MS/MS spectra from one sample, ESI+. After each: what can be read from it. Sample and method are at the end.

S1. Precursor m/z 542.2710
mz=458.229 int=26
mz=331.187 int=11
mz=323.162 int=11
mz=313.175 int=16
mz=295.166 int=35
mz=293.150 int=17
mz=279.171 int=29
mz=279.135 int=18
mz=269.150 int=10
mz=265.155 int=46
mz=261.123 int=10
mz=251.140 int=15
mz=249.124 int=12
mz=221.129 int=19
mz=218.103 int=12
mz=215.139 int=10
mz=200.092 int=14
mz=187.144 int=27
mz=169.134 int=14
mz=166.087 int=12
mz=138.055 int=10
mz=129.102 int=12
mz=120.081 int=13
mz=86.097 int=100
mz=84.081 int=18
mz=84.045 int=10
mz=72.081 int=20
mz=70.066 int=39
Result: C25H40N3O10+; most likely C25H39N3O10 as [M+H]+. No structure assigned. Eluted at 2.7 min.
Assigned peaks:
70.066 C4H8N+
72.081 C4H10N+
84.045 C4H6NO+
84.081 C5H10N+
86.097 C5H12N+
120.081 C8H10N+
129.102 C6H13N2O+
138.055 C7H8NO2+
166.087 C9H12NO2+
169.134 C9H17N2O+
187.144 C9H19N2O2+
200.092 C9H14NO4+
215.139 C10H19N2O3+
218.103 C9H16NO5+
221.129 C12H17N2O2+
249.124 C13H17N2O3+
251.140 C13H19N2O3+
261.123 C14H17N2O3+
265.155 C14H21N2O3+
269.150 C13H21N2O4+
279.135 C14H19N2O4+
279.171 C15H23N2O3+
293.150 C15H21N2O4+
295.166 C15H23N2O4+
313.175 C15H25N2O5+
323.162 C16H23N2O5+
331.187 C15H27N2O6+
458.229 C24H32N3O6+
Chance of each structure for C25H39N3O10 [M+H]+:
CC(C)CC(NC(=O)C(NCC(=O)C(O)C(O)C(O)CO)C(C)O)C(=O)NC(Cc1ccccc1)C(=O)O (in silico), p=16%
CCC(C)C(NC(=O)C(NCC(=O)C(O)C(O)C(O)CO)C(C)O)C(=O)NC(Cc1ccccc1)C(=O)O (in silico), p=3%
none of these, p=81%

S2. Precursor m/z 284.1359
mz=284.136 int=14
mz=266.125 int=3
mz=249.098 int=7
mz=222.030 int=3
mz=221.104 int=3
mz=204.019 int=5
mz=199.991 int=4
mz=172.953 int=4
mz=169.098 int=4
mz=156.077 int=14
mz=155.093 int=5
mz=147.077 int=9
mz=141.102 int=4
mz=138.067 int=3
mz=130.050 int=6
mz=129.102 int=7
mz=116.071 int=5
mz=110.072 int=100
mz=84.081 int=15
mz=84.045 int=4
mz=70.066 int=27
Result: C11H18N5O4+; most likely C11H17N5O4 as [M+H]+. No structure assigned. Class: Carboxylic acids and derivatives. Eluted at 0.2 min.
Assigned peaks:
70.066 C4H8N+
84.045 C4H6NO+
84.081 C5H10N+
110.072 C5H8N3+
116.071 C5H10NO2+
129.102 C6H13N2O+
130.050 C5H8NO3+
141.102 C7H13N2O+
147.077 C5H11N2O3+
155.093 C6H11N4O+
156.077 C6H10N3O2+
169.098 C8H13N2O2+
249.098 C11H13N4O3+
284.136 C11H18N5O4+ (precursor)
Chance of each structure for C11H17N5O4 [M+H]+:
Histidylglutamine, NC(=O)CCC(NC(=O)C(N)Cc1c[nH]cn1)C(=O)O, p=11%
glutaminylhistidine, NC(=O)CCC(N)C(=O)NC(Cc1cnc[nH]1)C(=O)O, p=5%
none of these, p=84%

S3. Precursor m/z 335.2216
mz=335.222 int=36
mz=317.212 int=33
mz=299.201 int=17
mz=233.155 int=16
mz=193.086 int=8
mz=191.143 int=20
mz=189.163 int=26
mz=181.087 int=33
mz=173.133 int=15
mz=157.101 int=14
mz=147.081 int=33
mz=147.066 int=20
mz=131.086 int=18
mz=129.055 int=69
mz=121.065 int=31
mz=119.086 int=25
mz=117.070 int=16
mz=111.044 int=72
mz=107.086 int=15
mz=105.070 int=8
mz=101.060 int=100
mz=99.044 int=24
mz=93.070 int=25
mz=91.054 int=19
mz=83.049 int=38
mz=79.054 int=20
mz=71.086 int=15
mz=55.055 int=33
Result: Ion formula C20H31O4+; adduct and structure open. Eluted at 3.9 min.
Assigned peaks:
55.055 C4H7+
71.086 C5H11+
79.054 C6H7+
83.049 C5H7O+
91.054 C7H7+
93.070 C7H9+
99.044 C5H7O2+
101.060 C5H9O2+
105.070 C8H9+
107.086 C8H11+
111.044 C6H7O2+
117.070 C9H9+
119.086 C9H11+
121.065 C8H9O+
129.055 C6H9O3+
131.086 C10H11+
147.066 C6H11O4+
147.081 C10H11O+
157.101 C12H13+
173.133 C13H17+
181.087 C10H13O3+
189.163 C14H21+
191.143 C13H19O+
193.086 C11H13O3+
233.155 C15H21O2+
299.201 C20H27O2+
317.212 C20H29O3+
335.222 C20H31O4+ (precursor)
Chance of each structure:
PGI2, CCCCCC(O)C=CC1C(O)CC2OC(=CCCCC(=O)O)CC21 as [M+H-H2O]+, p=25%
6-keto-PGF1a, CCCCCC(O)C=CC1C(O)CC(O)C1CC(=O)CCCCC(=O)O as [M+H-2H2O]+, p=8%
none of these, p=67%

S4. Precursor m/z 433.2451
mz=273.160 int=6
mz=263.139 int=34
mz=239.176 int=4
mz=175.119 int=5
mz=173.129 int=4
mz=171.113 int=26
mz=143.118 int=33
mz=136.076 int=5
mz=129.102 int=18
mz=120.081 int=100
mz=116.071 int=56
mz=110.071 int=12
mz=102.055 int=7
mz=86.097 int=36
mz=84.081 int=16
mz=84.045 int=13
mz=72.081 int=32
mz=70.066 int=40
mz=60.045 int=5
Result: C22H33N4O5+; most likely C22H32N4O5 as [M+H]+. No structure assigned. Class: Polypeptides. Eluted at 2.9 min.
Assigned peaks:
60.045 C2H6NO+
70.066 C4H8N+
72.081 C4H10N+
84.045 C4H6NO+
84.081 C5H10N+
86.097 C5H12N+
102.055 C4H8NO2+
110.071 C5H8N3+
116.071 C5H10NO2+
120.081 C8H10N+
129.102 C6H13N2O+
136.076 C8H10NO+
143.118 C7H15N2O+
171.113 C8H15N2O2+
173.129 C8H17N2O2+
175.119 C6H15N4O2+
239.176 C13H23N2O2+
263.139 C14H19N2O3+
273.160 C16H21N2O2+
Chance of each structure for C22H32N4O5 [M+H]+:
CC(N)C(=O)NC(C(=O)NC(Cc1ccccc1)C(=O)N1CCCC1C(=O)O)C(C)C (in silico), p=14%
none of these, p=86%

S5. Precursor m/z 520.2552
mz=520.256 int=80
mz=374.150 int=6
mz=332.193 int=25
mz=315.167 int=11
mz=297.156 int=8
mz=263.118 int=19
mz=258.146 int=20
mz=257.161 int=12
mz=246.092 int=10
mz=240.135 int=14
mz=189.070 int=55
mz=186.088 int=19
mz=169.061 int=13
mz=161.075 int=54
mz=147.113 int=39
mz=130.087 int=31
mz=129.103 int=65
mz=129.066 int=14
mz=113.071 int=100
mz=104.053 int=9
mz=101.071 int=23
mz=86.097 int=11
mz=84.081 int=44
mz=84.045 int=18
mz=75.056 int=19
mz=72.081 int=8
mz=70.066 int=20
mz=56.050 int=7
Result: C20H38N7O7S+; most likely C20H37N7O7S as [M+H]+. No structure assigned. Class: Polypeptides. Eluted at 2.3 min.
Assigned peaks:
56.050 C3H6N+
70.066 C4H8N+
72.081 C4H10N+
75.056 C2H7N2O+
84.045 C4H6NO+
84.081 C5H10N+
86.097 C5H12N+
101.071 C4H9N2O+
104.053 C4H10NS+
113.071 C5H9N2O+
129.066 C5H9N2O2+
129.103 C6H13N2O+
130.087 C6H12NO2+
147.113 C6H15N2O2+
161.075 C6H13N2OS+
169.061 C7H9N2O3+
186.088 C7H12N3O3+
240.135 C11H18N3O3+
257.161 C11H21N4O3+
297.156 C13H21N4O4+
315.167 C13H23N4O5+
332.193 C13H26N5O5+
374.150 C14H24N5O5S+
520.256 C20H38N7O7S+ (precursor)
Chance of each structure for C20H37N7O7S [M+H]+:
CSCCC(NC(=O)CN)C(=O)NCC(=O)NC(CCC(N)=O)C(=O)NC(CCCCN)C(=O)O (in silico), p=21%
none of these, p=79%

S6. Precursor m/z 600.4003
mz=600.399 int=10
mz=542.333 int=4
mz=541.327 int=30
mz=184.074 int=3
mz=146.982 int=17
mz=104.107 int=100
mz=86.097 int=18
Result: Lipid LPC 22:1 (C30H60NO7P, [M+Na]+); chains and positions are not fixed. Eluted at 7.6 min.
Assigned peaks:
86.097 C5H12N+
104.107 C5H14NO+
146.982 C2H5NaO4P+
541.327 C27H51NaO7P+
600.399 C30H60NNaO7P+ (precursor)

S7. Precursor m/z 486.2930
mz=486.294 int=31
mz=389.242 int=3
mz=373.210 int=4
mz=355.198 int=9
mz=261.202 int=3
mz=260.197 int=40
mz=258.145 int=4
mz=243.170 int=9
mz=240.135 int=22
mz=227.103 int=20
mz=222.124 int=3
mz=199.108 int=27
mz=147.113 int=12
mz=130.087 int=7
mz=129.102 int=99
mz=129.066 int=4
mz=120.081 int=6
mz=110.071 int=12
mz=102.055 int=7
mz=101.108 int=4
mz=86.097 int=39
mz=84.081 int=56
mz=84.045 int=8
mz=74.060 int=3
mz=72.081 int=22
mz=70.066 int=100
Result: C22H40N5O7+; most likely C22H39N5O7 as [M+H]+. No structure assigned. Class: Polypeptides. Eluted at 2.6 min.
Assigned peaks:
70.066 C4H8N+
72.081 C4H10N+
84.045 C4H6NO+
84.081 C5H10N+
86.097 C5H12N+
102.055 C4H8NO2+
110.071 C5H8N3+
120.081 C8H10N+
129.102 C6H13N2O+
130.087 C6H12NO2+
147.113 C6H15N2O2+
199.108 C9H15N2O3+
227.103 C10H15N2O4+
240.135 C11H18N3O3+
243.170 C12H23N2O3+
258.145 C11H20N3O4+
260.197 C12H26N3O3+
355.198 C16H27N4O5+
486.294 C22H40N5O7+ (precursor)
Chance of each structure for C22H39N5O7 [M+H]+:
CCC(C)C(NC(=O)C(CCCCN)NC(=O)C(CCC(=O)O)NC(=O)C1CCCN1)C(=O)O (in silico), p=7%
CC(C)CC(NC(=O)C(CCCCN)NC(=O)C(CCC(=O)O)NC(=O)C1CCCN1)C(=O)O (in silico), p=5%
none of these, p=88%

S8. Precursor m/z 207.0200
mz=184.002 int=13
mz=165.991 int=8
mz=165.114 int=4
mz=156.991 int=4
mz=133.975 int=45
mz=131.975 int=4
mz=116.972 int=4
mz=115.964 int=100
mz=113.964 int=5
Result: Unassigned. Eluted at 8.5 min.

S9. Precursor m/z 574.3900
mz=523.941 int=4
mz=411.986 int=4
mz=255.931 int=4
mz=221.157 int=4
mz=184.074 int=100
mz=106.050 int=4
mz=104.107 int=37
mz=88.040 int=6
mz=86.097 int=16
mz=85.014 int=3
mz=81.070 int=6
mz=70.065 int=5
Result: C30H57NO7P+; most likely C30H56NO7P as [M+H]+. No structure assigned. Class: Glycerophospholipids. Eluted at 6.7 min.
Assigned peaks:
70.065 C4H8N+
81.070 C6H9+
86.097 C5H12N+
88.040 C3H6NO2+
104.107 C5H14NO+
106.050 C3H8NO3+
184.074 C5H15NO4P+

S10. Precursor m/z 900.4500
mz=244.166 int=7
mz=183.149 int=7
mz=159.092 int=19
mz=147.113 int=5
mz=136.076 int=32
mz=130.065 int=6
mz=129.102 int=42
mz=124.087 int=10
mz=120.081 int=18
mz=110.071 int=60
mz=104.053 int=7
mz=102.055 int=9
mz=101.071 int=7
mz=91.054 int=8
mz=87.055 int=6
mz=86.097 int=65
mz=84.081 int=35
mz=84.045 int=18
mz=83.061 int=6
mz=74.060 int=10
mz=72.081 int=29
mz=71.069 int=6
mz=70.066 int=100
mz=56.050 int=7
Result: Ion formula C47H62N7O11+; adduct and structure open. Eluted at 4.1 min.
Assigned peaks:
56.050 C3H6N+
70.066 C4H8N+
72.081 C4H10N+
74.060 C3H8NO+
83.061 C4H7N2+
84.045 C4H6NO+
84.081 C5H10N+
86.097 C5H12N+
87.055 C3H7N2O+
91.054 C7H7+
101.071 C4H9N2O+
102.055 C4H8NO2+
110.071 C5H8N3+
120.081 C8H10N+
124.087 C6H10N3+
129.102 C6H13N2O+
130.065 C9H8N+
136.076 C8H10NO+
147.113 C6H15N2O2+
159.092 C10H11N2+
183.149 C10H19N2O+
244.166 C11H22N3O3+

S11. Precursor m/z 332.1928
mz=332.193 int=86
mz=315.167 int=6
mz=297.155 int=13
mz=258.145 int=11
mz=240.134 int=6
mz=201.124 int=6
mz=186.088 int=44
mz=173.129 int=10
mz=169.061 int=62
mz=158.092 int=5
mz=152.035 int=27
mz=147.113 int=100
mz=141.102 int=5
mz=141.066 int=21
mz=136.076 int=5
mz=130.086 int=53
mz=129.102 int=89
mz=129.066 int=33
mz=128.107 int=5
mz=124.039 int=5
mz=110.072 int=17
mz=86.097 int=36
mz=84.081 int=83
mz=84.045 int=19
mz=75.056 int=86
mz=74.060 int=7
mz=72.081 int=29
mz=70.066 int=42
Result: Ion formula C13H26N5O5+; adduct and structure open. Class: Polypeptides. Co-elutes with S5, which gives this ion as a fragment: possibly formed in the source. Eluted at 2.3 min.
Assigned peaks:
70.066 C4H8N+
72.081 C4H10N+
74.060 C3H8NO+
75.056 C2H7N2O+
84.045 C4H6NO+
84.081 C5H10N+
86.097 C5H12N+
110.072 C5H8N3+
124.039 C6H6NO2+
128.107 C7H14NO+
129.066 C5H9N2O2+
129.102 C6H13N2O+
130.086 C6H12NO2+
136.076 C8H10NO+
141.066 C6H9N2O2+
141.102 C7H13N2O+
147.113 C6H15N2O2+
152.035 C7H6NO3+
158.092 C6H12N3O2+
169.061 C7H9N2O3+
173.129 C8H17N2O2+
186.088 C7H12N3O3+
201.124 C9H17N2O3+
240.134 C11H18N3O3+
258.145 C11H20N3O4+
297.155 C13H21N4O4+
315.167 C13H23N4O5+
332.193 C13H26N5O5+ (precursor)

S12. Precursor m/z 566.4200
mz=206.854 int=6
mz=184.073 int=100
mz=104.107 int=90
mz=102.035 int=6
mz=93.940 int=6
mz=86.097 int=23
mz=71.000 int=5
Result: Lipid: LPC 21:0 (C29H60NO7P, [M+H]+). Eluted at 7.8 min.
Assigned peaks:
86.097 C5H12N+
102.035 C7H4N+
104.107 C5H14NO+
184.073 C5H15NO4P+

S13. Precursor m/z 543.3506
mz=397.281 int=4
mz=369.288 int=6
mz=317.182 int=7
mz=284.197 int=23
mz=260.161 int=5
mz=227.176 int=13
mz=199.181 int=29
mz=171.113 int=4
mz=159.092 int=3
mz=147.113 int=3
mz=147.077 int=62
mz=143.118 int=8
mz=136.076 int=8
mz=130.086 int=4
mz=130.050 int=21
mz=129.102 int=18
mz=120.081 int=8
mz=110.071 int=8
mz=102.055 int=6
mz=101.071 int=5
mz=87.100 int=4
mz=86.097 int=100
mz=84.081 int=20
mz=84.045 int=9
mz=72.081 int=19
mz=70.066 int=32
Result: C25H47N6O7+; most likely C25H46N6O7 as [M+H]+. No structure assigned. Eluted at 2.9 min.
Assigned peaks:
70.066 C4H8N+
72.081 C4H10N+
84.045 C4H6NO+
84.081 C5H10N+
86.097 C5H12N+
101.071 C4H9N2O+
102.055 C4H8NO2+
110.071 C5H8N3+
120.081 C8H10N+
129.102 C6H13N2O+
130.050 C5H8NO3+
136.076 C8H10NO+
143.118 C7H15N2O+
147.077 C5H11N2O3+
171.113 C8H15N2O2+
199.181 C11H23N2O+
227.176 C12H23N2O2+
260.161 C11H22N3O4+
284.197 C14H26N3O3+
317.182 C13H25N4O5+

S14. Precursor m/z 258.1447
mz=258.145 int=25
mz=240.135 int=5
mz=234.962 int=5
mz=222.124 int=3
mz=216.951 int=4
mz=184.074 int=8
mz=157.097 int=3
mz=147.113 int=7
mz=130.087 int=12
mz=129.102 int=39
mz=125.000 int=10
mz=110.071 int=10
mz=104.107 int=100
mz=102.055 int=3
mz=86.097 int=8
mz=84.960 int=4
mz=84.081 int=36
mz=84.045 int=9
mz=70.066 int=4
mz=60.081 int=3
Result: Ion formula probably C11H20N3O4+. Eluted at 0.2 min.
Assigned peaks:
84.045 C4H6NO+
84.081 C5H10N+
86.097 C5H12N+
104.107 C5H14NO+
110.071 C5H8N3+
129.102 C6H13N2O+
130.087 C6H12NO2+
147.113 C6H15N2O2+
240.135 C11H18N3O3+
258.145 C11H20N3O4+ (precursor)

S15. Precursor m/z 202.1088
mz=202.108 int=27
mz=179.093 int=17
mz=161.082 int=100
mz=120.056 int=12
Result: Ion formula C10H12N5+; adduct and structure open. Eluted at 11.6 min.
Assigned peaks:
120.056 C6H6N3+
161.082 C8H9N4+
202.108 C10H12N5+ (precursor)

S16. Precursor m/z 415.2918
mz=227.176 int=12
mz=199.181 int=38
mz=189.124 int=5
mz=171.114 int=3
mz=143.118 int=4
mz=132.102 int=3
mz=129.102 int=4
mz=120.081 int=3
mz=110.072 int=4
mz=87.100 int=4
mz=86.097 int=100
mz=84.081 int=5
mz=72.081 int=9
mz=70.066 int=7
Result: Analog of isoleucylisoleucyllysine (CCC(C)C(N)C(=O)NC(C(=O)NC(CCCCN)C(=O)O)C(C)CC); mass difference +42.0106, +C2H2O. That gives C20H38N4O5 ([M+H]+). The scaffold is a hypothesis. Eluted at 3.2 min.
Assigned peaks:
70.066 C4H8N+
72.081 C4H10N+
84.081 C5H10N+
86.097 C5H12N+
110.072 C5H8N3+
120.081 C8H10N+
129.102 C6H13N2O+
143.118 C7H15N2O+
171.114 C8H15N2O2+
189.124 C8H17N2O3+
199.181 C11H23N2O+
227.176 C12H23N2O2+

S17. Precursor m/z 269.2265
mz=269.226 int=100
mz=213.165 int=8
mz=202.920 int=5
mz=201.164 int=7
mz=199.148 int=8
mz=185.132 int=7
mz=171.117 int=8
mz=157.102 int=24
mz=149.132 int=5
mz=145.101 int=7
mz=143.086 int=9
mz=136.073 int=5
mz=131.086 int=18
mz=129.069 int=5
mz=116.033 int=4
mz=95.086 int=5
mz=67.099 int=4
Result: Ion formula C20H29+; adduct and structure open. Eluted at 7.3 min.
Assigned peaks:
95.086 C7H11+
129.069 C10H9+
131.086 C10H11+
143.086 C11H11+
145.101 C11H13+
149.132 C11H17+
157.102 C12H13+
171.117 C13H15+
185.132 C14H17+
199.148 C15H19+
201.164 C15H21+
213.165 C16H21+
269.226 C20H29+ (precursor)

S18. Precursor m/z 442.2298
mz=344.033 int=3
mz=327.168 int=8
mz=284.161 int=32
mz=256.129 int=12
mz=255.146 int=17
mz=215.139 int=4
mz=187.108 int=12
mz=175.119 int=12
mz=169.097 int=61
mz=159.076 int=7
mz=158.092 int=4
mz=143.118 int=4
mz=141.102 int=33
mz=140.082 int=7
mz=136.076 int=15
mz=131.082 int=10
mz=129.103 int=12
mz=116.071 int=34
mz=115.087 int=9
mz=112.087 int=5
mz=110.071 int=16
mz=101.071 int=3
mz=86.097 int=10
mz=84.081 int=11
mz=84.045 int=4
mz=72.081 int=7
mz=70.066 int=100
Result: C19H32N5O7+; most likely C19H31N5O7 as [M+H]+. No structure assigned. Eluted at 0.4 min.
Assigned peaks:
70.066 C4H8N+
72.081 C4H10N+
84.045 C4H6NO+
84.081 C5H10N+
86.097 C5H12N+
110.071 C5H8N3+
112.087 C5H10N3+
115.087 C5H11N2O+
116.071 C5H10NO2+
129.103 C6H13N2O+
131.082 C5H11N2O2+
136.076 C8H10NO+
140.082 C6H10N3O+
141.102 C7H13N2O+
143.118 C7H15N2O+
159.076 C6H11N2O3+
169.097 C8H13N2O2+
175.119 C6H15N4O2+
187.108 C8H15N2O3+
255.146 C11H19N4O3+
284.161 C13H22N3O4+
Chance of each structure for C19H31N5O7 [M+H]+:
CC(NC(=O)C1CCCN1C(=O)C(C)NC(=O)C(N)CO)C(=O)N1CCCC1C(=O)O (in silico), p=18%
none of these, p=82%

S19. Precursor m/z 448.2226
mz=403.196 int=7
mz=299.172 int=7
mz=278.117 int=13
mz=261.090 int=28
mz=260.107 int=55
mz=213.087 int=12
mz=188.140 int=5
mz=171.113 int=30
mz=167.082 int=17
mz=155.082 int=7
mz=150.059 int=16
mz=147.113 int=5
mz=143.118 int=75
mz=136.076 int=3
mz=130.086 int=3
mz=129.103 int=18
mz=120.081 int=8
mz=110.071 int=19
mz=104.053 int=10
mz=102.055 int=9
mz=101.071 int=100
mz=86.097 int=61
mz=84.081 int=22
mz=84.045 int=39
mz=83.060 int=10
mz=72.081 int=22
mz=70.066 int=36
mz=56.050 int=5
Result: C18H34N5O6S+; most likely C18H33N5O6S as [M+H]+. No structure assigned. Class: Polypeptides. Eluted at 2.4 min.
Assigned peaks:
56.050 C3H6N+
70.066 C4H8N+
72.081 C4H10N+
83.060 C4H7N2+
84.045 C4H6NO+
84.081 C5H10N+
86.097 C5H12N+
101.071 C4H9N2O+
102.055 C4H8NO2+
104.053 C4H10NS+
110.071 C5H8N3+
120.081 C8H10N+
129.103 C6H13N2O+
143.118 C7H15N2O+
147.113 C6H15N2O2+
150.059 C5H12NO2S+
155.082 C7H11N2O2+
167.082 C8H11N2O2+
171.113 C8H15N2O2+
188.140 C8H18N3O2+
213.087 C9H13N2O4+
260.107 C10H18N3O3S+
261.090 C10H17N2O4S+
278.117 C10H20N3O4S+
299.172 C13H23N4O4+
Chance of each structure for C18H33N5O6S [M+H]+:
CSCCC(NC(=O)C(CCC(N)=O)NC(=O)C(CC(C)C)NC(=O)CN)C(=O)O (in silico), p=11%
none of these, p=89%

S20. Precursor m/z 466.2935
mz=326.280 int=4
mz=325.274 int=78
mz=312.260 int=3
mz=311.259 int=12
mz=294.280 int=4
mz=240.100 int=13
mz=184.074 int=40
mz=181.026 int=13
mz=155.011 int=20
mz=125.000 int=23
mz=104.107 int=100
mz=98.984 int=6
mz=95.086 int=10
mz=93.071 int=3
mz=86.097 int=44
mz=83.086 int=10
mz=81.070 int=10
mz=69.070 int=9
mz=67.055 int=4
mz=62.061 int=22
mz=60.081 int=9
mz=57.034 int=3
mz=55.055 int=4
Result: Ion formula C22H45NO7P+; adduct and structure open. Class: Glycerophospholipids. Eluted at 6.0 min.
Assigned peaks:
60.081 C3H10N+
62.061 C2H8NO+
67.055 C5H7+
69.070 C5H9+
81.070 C6H9+
83.086 C6H11+
86.097 C5H12N+
95.086 C7H11+
98.984 H4O4P+
104.107 C5H14NO+
125.000 C2H6O4P+
155.011 C3H8O5P+
181.026 C5H10O5P+
184.074 C5H15NO4P+
240.100 C8H19NO5P+
294.280 C19H36NO+
311.259 C19H35O3+
325.274 C20H37O3+

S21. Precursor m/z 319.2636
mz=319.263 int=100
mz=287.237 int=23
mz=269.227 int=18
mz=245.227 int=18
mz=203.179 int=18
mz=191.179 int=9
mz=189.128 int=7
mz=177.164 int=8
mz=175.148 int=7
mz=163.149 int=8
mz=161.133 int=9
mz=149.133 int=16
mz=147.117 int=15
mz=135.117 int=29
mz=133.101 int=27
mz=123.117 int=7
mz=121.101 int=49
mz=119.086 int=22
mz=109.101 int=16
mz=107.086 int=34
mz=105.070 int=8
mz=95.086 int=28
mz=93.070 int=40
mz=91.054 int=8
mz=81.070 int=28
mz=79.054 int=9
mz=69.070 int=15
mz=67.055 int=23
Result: Ion formula C21H35O2+; adduct and structure open. Eluted at 8.6 min.
Assigned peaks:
67.055 C5H7+
69.070 C5H9+
79.054 C6H7+
81.070 C6H9+
91.054 C7H7+
93.070 C7H9+
95.086 C7H11+
105.070 C8H9+
107.086 C8H11+
109.101 C8H13+
119.086 C9H11+
121.101 C9H13+
123.117 C9H15+
133.101 C10H13+
135.117 C10H15+
147.117 C11H15+
149.133 C11H17+
161.133 C12H17+
163.149 C12H19+
175.148 C13H19+
177.164 C13H21+
189.128 C13H17O+
191.179 C14H23+
203.179 C15H23+
245.227 C18H29+
269.227 C20H29+
287.237 C20H31O+
319.263 C21H35O2+ (precursor)

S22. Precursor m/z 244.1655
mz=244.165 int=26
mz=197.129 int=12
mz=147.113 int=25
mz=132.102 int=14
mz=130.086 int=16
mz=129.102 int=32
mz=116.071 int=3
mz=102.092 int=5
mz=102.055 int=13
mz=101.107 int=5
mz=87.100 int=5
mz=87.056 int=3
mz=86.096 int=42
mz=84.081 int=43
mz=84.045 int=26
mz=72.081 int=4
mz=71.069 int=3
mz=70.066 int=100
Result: Ion formula C11H22N3O3+; adduct and structure open. Possibly formed in the source. Eluted at 0.5 min.
Assigned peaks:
70.066 C4H8N+
84.045 C4H6NO+
84.081 C5H10N+
86.096 C5H12N+
101.107 C5H13N2+
102.055 C4H8NO2+
102.092 C5H12NO+
129.102 C6H13N2O+
130.086 C6H12NO2+
132.102 C6H14NO2+
147.113 C6H15N2O2+
197.129 C10H17N2O2+
244.165 C11H22N3O3+ (precursor)

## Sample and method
Species: Mus musculus
Mass spectrometer: Q Exactive
Study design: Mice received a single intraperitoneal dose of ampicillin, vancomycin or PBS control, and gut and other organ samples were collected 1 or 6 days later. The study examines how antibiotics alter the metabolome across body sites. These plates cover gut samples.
Extract: methanol-water (1:1)
Method: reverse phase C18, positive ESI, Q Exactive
Material: colon
Study: ABX 3D Mouse Plates 1-16
